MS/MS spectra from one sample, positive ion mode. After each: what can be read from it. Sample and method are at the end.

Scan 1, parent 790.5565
184.0726 : 13
601.5193 : 53 "C39H69O4+"
773.5342 : 5 "C42H78O10P+ (NH3 lost)"
778.2223 : 3
778.5372 : 100
790.5513 : 10 "C42H81NO10P+ precursor"
Annotation: Lipid: PG 36:3 (C42H77O10P, [M+NH4]+). Sum composition; the individual chains are not resolved. Observed at 334 s.

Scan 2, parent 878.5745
601.5186 : 100 "C39H69O4+"
861.5471 : 14 "C45H82O13P+ (NH3 lost)"
878.5742 : 22 "C45H85NO13P+ precursor"
Annotation: Likely formula C45H81O13P ([M+NH4]+, ion C45H85NO13P+). Likely class: Glycerophospholipids. Estimated probability 1.00. Observed at 324 s.

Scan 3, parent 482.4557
88.1127 : 3
133.0871 : 3
200.2031 : 2
252.2601 : 2
252.2683 : 8 "C17H34N+"
264.2679 : 100 "C18H34N+"
282.2787 : 12 "C18H36NO+"
283.1757 : 8
349.3500 : 2
365.3205 : 3
366.3723 : 51 "C24H48NO+"
383.3279 : 91
434.4398 : 4
441.3040 : 2
446.4465 : 10
464.4454 : 73 "C30H58NO2+ (H2O lost)"
482.4554 : 13 "C30H60NO3+ precursor"
Annotation: Lipid: Cer 18:1;O2/12:0 (C30H59NO3, [M+H]+). Double-bond positions are not determined. Observed at 333 s.

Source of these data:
Sample origin: Mus musculus
Material: plasma
Treatment: maternal control diet plus BPA
Time: 10 months
Study: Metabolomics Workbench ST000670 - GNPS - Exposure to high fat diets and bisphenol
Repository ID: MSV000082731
